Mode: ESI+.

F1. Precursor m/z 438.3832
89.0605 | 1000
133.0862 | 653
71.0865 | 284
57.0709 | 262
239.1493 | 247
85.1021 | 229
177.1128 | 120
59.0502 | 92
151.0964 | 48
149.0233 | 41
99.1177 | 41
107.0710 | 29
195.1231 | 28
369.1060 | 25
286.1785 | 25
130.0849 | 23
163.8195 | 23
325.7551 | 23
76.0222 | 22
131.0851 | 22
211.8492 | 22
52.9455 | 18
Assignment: Ion C23H52NO6+, likely [M+NH4]+ of C23H48O6; structure open. Likely class: Organooxygen compounds. (p = 0.97). Retention 78.2 min.
Candidates for C23H48O6 [M+NH4]+, with the chance of each: 2-[2-[2-[2-(2-tridecoxyethoxy)ethoxy]ethoxy]ethoxy]ethanol, CCCCCCCCCCCCCOCCOCCOCCOCCOCCO, p=0.30 | other, p=0.70
Peaks: 57.0709 = C4H9+ | 59.0502 = C3H7O+ | 71.0865 = C5H11+ | 85.1021 = C6H13+ | 99.1177 = C7H15+ | 151.0964 = C6H15O4+ | 239.1493 = C10H23O6+

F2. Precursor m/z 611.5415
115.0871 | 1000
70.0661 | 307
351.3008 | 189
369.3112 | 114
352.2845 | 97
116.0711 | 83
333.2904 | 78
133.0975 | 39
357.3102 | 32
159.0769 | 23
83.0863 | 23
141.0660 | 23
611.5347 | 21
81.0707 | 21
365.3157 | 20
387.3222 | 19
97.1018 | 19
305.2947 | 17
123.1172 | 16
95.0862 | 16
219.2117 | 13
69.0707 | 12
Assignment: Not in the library, but it fragments like a known compound (CCCCCCCCCCCCCCC(=O)OC(CCCCCCC)CCCCCCC(=O)NC(CCCN)C(=O)O) offset by +14.0157 = +CH2. That gives C36H70N2O5 ([M+H]+). Probably one more CH2 (methylated form or homolog); the site is not known. The link is tentative. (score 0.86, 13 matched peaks). Retention 78.3 min.
Peaks: 70.0661 = C4H8N+ | 115.0871 = C5H11N2O+ | 116.0711 = C5H10NO2+ | 133.0975 = C5H13N2O2+ | 141.0660 = C6H9N2O2+ | 159.0769 = C6H11N2O3+ | 333.2904 = C21H37N2O+ | 351.3008 = C21H39N2O2+ | 352.2845 = C21H38NO3+ | 365.3157 = C22H41N2O2+ | 369.3112 = C21H41N2O3+ | 387.3222 = C21H43N2O4+ | 611.5347 = precursor

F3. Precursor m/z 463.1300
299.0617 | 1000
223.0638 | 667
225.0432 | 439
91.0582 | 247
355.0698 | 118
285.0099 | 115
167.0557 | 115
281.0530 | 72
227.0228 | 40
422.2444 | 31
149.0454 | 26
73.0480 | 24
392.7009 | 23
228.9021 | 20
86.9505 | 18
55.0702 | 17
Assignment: Tentative composition C23H22F3N2O3S+. Likely class: Organooxygen compounds. (p = 0.90). Retention 78.4 min.
Peaks: 91.0582 = C4H11S+ | 355.0698 = C19H10F3N2O2+

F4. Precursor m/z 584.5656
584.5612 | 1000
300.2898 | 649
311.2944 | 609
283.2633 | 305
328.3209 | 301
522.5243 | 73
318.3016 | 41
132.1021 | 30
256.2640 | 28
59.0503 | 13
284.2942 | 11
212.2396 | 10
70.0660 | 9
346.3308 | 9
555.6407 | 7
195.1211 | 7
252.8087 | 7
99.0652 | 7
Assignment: Tentative composition C36H74NO4+. (p = 0.73). Retention 78.4 min.
Peaks: 132.1021 = C6H14NO2+ | 256.2640 = C16H34NO+ | 283.2633 = C18H35O2+ | 300.2898 = C18H38NO2+ | 311.2944 = C20H39O2+ | 318.3016 = C18H40NO3+ | 328.3209 = C20H42NO2+ | 522.5243 = C34H68NO2+ loss of C2H6O2 | 584.5612 = precursor

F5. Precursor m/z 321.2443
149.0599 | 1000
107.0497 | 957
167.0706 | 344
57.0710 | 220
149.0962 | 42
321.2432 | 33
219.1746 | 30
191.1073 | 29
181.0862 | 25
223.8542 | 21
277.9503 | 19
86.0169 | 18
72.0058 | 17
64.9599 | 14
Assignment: Composition C20H33O3+; not identified further. (p = 1.00). Retention 78.4 min.
Peaks: 57.0710 = C4H9+ | 107.0497 = C7H7O+ | 149.0599 = C9H9O2+ | 149.0962 = C10H13O+ | 167.0706 = C9H11O3+ | 321.2432 = precursor

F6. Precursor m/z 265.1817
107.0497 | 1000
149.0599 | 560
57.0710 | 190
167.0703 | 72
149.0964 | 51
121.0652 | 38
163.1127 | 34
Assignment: Ion C16H25O3+, likely [M+H]+ of C16H24O3; structure open. (p = 0.98). Retention 78.4 min.
Candidates for C16H24O3 [M+H]+, with the chance of each: CCCCCCCOC(=O)CCc1ccc(O)cc1 (in silico), p=0.07 | propyl 3-(3-tert-butyl-4-hydroxyphenyl)propanoate, CCCOC(=O)CCc1ccc(O)c(C(C)(C)C)c1, p=0.04 | other, p=0.89
Peaks: 57.0710 = C4H9+ | 107.0497 = C7H7O+ | 149.0599 = C9H9O2+ | 149.0964 = C10H13O+ | 167.0703 = C9H11O3+ loss of C7H14

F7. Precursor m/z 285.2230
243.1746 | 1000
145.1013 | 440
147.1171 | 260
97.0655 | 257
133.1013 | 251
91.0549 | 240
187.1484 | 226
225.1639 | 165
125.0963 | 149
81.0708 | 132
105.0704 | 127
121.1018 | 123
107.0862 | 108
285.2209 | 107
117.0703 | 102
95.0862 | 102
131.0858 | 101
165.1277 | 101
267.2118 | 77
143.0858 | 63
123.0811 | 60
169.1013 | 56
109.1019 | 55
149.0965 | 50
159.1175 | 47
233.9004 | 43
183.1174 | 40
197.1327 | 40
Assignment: Composition C20H29O+; not identified further. Likely class: Prenol lipids. (p = 0.99). Retention 78.5 min.
Peaks: 81.0708 = C6H9+ | 91.0549 = C7H7+ | 95.0862 = C7H11+ | 97.0655 = C6H9O+ | 105.0704 = C8H9+ | 107.0862 = C8H11+ | 109.1019 = C8H13+ | 117.0703 = C9H9+ | 121.1018 = C9H13+ | 123.0811 = C8H11O+ | 125.0963 = C8H13O+ | 131.0858 = C10H11+ | 133.1013 = C10H13+ | 143.0858 = C11H11+ | 145.1013 = C11H13+ | 147.1171 = C11H15+ | 149.0965 = C10H13O+ | 159.1175 = C12H15+ | 165.1277 = C11H17O+ | 169.1013 = C13H13+ | 183.1174 = C14H15+ | 187.1484 = C14H19+ loss of C6H10O | 225.1639 = C17H21+ loss of C3H8O | 243.1746 = C17H23O+ loss of C3H6 | 267.2118 = C20H27+ loss of H2O | 285.2209 = precursor

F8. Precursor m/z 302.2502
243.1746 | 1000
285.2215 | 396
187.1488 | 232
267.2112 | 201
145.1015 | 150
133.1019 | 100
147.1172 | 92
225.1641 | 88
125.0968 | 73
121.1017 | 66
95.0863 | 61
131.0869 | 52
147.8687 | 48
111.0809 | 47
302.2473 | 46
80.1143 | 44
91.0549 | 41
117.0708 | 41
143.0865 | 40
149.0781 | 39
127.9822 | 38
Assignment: Composition C20H32NO+; not identified further. (p = 0.99). Retention 78.6 min.
Peaks: 91.0549 = C7H7+ | 95.0863 = C7H11+ | 111.0809 = C7H11O+ | 117.0708 = C9H9+ | 121.1017 = C9H13+ | 125.0968 = C8H13O+ | 133.1019 = C10H13+ | 143.0865 = C11H11+ | 145.1015 = C11H13+ | 147.1172 = C11H15+ | 187.1488 = C14H19+ | 225.1641 = C17H21+ loss of C3H11NO | 243.1746 = C17H23O+ loss of C3H9N | 267.2112 = C20H27+ loss of H2O + NH3 | 285.2215 = C20H29O+ loss of NH3 | 302.2473 = precursor

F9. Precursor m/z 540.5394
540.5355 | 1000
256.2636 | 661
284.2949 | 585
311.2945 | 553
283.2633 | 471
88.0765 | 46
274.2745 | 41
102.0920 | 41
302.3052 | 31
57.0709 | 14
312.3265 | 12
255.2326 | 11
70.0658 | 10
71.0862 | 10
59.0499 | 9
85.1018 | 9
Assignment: Composition C34H70NO3+; not identified further. (p = 0.99). Retention 78.6 min.
Peaks: 88.0765 = C4H10NO+ | 102.0920 = C5H12NO+ | 256.2636 = C16H34NO+ | 274.2745 = C16H36NO2+ | 283.2633 = C18H35O2+ | 284.2949 = C18H38NO+ | 302.3052 = C18H40NO2+ | 311.2945 = C20H39O2+ | 540.5355 = precursor

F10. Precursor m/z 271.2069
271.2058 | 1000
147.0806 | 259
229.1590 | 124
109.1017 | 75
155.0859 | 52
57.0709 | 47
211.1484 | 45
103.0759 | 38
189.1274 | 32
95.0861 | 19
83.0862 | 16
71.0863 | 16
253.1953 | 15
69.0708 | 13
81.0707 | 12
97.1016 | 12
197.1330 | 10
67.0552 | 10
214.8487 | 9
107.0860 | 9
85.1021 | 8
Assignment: Composition C19H27O+; not identified further. (p = 0.99). Retention 78.7 min.
Peaks: 57.0709 = C4H9+ | 69.0708 = C5H9+ | 71.0863 = C5H11+ | 81.0707 = C6H9+ | 83.0862 = C6H11+ | 95.0861 = C7H11+ | 97.1016 = C7H13+ | 109.1017 = C8H13+ | 147.0806 = C10H11O+ | 155.0859 = C12H11+ | 189.1274 = C13H17O+ loss of C6H10 | 211.1484 = C16H19+ loss of C3H8O | 229.1590 = C16H21O+ loss of C3H6 | 253.1953 = C19H25+ loss of H2O | 271.2058 = precursor

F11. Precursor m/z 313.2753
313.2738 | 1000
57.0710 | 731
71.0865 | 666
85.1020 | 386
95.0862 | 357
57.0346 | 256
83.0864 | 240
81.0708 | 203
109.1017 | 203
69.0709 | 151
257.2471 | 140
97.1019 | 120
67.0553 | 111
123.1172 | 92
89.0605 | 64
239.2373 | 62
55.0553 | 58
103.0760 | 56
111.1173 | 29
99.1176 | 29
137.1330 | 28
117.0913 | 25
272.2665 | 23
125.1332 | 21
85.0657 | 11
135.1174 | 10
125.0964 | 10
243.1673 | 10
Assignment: Composition C19H37O3+; not identified further. Likely class: Glycerolipids. (p = 1.00). Retention 79.0 min.
Peaks: 55.0553 = C4H7+ | 57.0346 = C3H5O+ | 57.0710 = C4H9+ | 67.0553 = C5H7+ | 69.0709 = C5H9+ | 71.0865 = C5H11+ | 81.0708 = C6H9+ | 83.0864 = C6H11+ | 85.1020 = C6H13+ | 95.0862 = C7H11+ | 97.1019 = C7H13+ | 103.0760 = C5H11O2+ | 109.1017 = C8H13+ | 123.1172 = C9H15+ | 239.2373 = C16H31O+ loss of C3H6O2 | 257.2471 = C16H33O2+ loss of C3H4O | 313.2738 = precursor

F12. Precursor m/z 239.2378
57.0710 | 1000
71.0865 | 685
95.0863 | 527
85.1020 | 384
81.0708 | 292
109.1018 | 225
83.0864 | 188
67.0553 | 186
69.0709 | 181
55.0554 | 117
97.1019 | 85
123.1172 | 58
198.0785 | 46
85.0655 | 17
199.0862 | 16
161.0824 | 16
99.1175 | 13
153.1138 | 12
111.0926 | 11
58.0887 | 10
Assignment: Composition C16H31O+; not identified further. Likely class: Fatty Acyls. (p = 1.00). Retention 79.1 min.
Peaks: 57.0710 = C4H9+ | 67.0553 = C5H7+ | 69.0709 = C5H9+ | 71.0865 = C5H11+ | 81.0708 = C6H9+ | 83.0864 = C6H11+ | 85.1020 = C6H13+ | 95.0863 = C7H11+ | 97.1019 = C7H13+ | 109.1018 = C8H13+ | 123.1172 = C9H15+

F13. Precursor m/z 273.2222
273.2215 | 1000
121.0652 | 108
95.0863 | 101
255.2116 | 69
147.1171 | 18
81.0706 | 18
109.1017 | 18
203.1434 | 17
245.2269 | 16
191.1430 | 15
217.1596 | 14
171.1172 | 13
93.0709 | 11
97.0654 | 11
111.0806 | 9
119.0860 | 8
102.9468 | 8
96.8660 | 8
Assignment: Composition C19H29O+; not identified further. (p = 1.00). Retention 79.1 min.
Peaks: 81.0706 = C6H9+ | 93.0709 = C7H9+ | 95.0863 = C7H11+ | 97.0654 = C6H9O+ | 109.1017 = C8H13+ | 111.0806 = C7H11O+ | 119.0860 = C9H11+ | 121.0652 = C8H9O+ | 147.1171 = C11H15+ | 171.1172 = C13H15+ | 191.1430 = C13H19O+ loss of C6H10 | 203.1434 = C14H19O+ loss of C5H10 | 217.1596 = C15H21O+ loss of C4H8 | 245.2269 = C18H29+ loss of CO | 255.2116 = C19H27+ loss of H2O | 273.2215 = precursor

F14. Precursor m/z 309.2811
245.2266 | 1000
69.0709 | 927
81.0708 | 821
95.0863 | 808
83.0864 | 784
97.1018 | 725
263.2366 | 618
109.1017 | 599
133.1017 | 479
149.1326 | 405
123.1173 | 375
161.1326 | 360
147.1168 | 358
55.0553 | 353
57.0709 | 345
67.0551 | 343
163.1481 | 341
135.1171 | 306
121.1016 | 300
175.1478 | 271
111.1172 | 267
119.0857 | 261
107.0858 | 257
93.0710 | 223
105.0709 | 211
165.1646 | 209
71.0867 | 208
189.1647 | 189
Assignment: Ion C20H37O2+, likely [M+H]+ of C20H36O2; structure open. Likely class: Fatty Acyls. (p = 0.70). Retention 79.2 min.
Peaks: 55.0553 = C4H7+ | 57.0709 = C4H9+ | 67.0551 = C5H7+ | 69.0709 = C5H9+ | 71.0867 = C5H11+ | 81.0708 = C6H9+ | 83.0864 = C6H11+ | 93.0710 = C7H9+ | 95.0863 = C7H11+ | 97.1018 = C7H13+ | 105.0709 = C8H9+ | 107.0858 = C8H11+ | 109.1017 = C8H13+ | 111.1172 = C8H15+ | 119.0857 = C9H11+ | 121.1016 = C9H13+ | 123.1173 = C9H15+ | 133.1017 = C10H13+ | 135.1171 = C10H15+ | 147.1168 = C11H15+ | 149.1326 = C11H17+ | 161.1326 = C12H17+ | 163.1481 = C12H19+ | 165.1646 = C12H21+ | 245.2266 = C18H29+ loss of C2H8O2 | 263.2366 = C18H31O+ loss of C2H6O

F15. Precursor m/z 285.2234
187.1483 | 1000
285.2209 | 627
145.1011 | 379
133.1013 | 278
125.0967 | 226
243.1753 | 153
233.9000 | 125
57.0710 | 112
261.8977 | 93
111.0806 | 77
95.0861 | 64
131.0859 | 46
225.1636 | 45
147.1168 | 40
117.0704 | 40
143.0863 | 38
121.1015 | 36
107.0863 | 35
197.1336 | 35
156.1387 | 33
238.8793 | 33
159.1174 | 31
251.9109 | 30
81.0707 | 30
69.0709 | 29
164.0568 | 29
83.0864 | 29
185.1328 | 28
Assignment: Composition C20H29O+; not identified further. Likely class: Prenol lipids. (p = 1.00). Retention 79.2 min.
Peaks: 57.0710 = C4H9+ | 95.0861 = C7H11+ | 111.0806 = C7H11O+ | 125.0967 = C8H13O+ | 131.0859 = C10H11+ | 133.1013 = C10H13+ | 145.1011 = C11H13+ | 147.1168 = C11H15+ | 187.1483 = C14H19+ loss of C6H10O | 225.1636 = C17H21+ loss of C3H8O | 243.1753 = C17H23O+ loss of C3H6 | 285.2209 = precursor

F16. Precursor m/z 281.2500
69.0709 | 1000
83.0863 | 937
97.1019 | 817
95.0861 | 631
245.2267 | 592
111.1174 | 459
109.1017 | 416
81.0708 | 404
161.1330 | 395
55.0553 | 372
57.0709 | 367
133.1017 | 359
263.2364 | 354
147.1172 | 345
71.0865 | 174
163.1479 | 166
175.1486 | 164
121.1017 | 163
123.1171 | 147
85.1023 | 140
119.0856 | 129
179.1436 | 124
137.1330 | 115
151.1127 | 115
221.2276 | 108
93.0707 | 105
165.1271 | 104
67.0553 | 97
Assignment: Composition C18H33O2+; not identified further. Likely class: Fatty Acyls. (p = 1.00). Retention 79.3 min.
Peaks: 55.0553 = C4H7+ | 57.0709 = C4H9+ | 67.0553 = C5H7+ | 69.0709 = C5H9+ | 71.0865 = C5H11+ | 81.0708 = C6H9+ | 83.0863 = C6H11+ | 85.1023 = C6H13+ | 93.0707 = C7H9+ | 95.0861 = C7H11+ | 97.1019 = C7H13+ | 109.1017 = C8H13+ | 111.1174 = C8H15+ | 119.0856 = C9H11+ | 121.1017 = C9H13+ | 123.1171 = C9H15+ | 133.1017 = C10H13+ | 137.1330 = C10H17+ | 147.1172 = C11H15+ | 151.1127 = C10H15O+ | 163.1479 = C12H19+ | 165.1271 = C11H17O+ | 179.1436 = C12H19O+ | 221.2276 = C16H29+ loss of C2H4O2 | 245.2267 = C18H29+ loss of 2 H2O | 263.2364 = C18H31O+ loss of H2O

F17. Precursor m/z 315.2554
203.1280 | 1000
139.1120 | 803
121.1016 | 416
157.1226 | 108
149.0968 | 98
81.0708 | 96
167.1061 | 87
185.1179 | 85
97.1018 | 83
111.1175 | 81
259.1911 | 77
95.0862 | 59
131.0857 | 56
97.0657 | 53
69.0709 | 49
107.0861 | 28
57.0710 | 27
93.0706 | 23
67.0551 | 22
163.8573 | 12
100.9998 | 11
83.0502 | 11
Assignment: [M+H]+, C18H34O4, CCCCOC(=O)CCCCCCCCC(=O)OCCCC, Dibutyl sebacate [level 2] Regioisomers cannot be ruled out by MS2. Class: Lipids and lipid-like molecules > Fatty Acyls. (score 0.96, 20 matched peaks). Retention 79.4 min.
Peaks: 57.0710 = C4H9+ (piece *CCCC) | 67.0551 = C5H7+ | 69.0709 = C5H9+ | 81.0708 = C6H9+ | 83.0502 = C5H7O+ | 93.0706 = C7H9+ | 95.0862 = C7H11+ | 97.0657 = C6H9O+ | 97.1018 = C7H13+ | 107.0861 = C8H11+ | 111.1175 = C8H15+ | 121.1016 = C9H13+ | 131.0857 = C10H11+ | 139.1120 = C9H15O+ | 149.0968 = C10H13O+ | 157.1226 = C9H17O2+ (piece *CCCCC(=O)OCCCC) | 167.1061 = C10H15O2+ | 185.1179 = C10H17O3+ | 203.1280 = C10H19O4+ | 259.1911 = C14H27O4+ (piece *OC(=O)CCCCCCCCC(=O)OCCCC)

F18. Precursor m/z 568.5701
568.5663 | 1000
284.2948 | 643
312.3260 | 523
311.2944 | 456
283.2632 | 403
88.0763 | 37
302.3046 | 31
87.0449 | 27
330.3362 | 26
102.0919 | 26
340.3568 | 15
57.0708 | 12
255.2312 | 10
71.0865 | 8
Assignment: Composition C36H74NO3+; not identified further. Likely class: Fatty Acyls. (p = 0.99). Retention 79.5 min.
Peaks: 87.0449 = C4H7O2+ | 283.2632 = C18H35O2+ | 284.2948 = C18H38NO+ | 302.3046 = C18H40NO2+ | 311.2944 = C20H39O2+ | 312.3260 = C20H42NO+ | 330.3362 = C20H44NO2+ | 568.5663 = precursor

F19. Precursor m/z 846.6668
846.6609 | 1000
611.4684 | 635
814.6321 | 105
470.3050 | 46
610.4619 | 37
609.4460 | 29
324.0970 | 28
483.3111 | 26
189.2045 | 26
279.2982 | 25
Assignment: Not annotated. Retention 79.6 min.

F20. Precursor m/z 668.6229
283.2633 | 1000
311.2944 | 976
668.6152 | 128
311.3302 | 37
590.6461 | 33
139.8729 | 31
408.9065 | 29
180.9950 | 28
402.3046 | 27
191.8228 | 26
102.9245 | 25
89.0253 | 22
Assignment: Composition C41H82NO5+; not identified further. (p = 0.91). Retention 79.6 min.
Peaks: 283.2633 = C18H35O2+ | 311.2944 = C20H39O2+ | 668.6152 = precursor

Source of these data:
Sample origin: Streptomyces coelicolor
MS platform: Diones UltiMate 3000
Preparation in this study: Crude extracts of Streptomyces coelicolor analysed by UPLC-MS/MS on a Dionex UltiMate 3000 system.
Data set: Streptomyces data August 2019
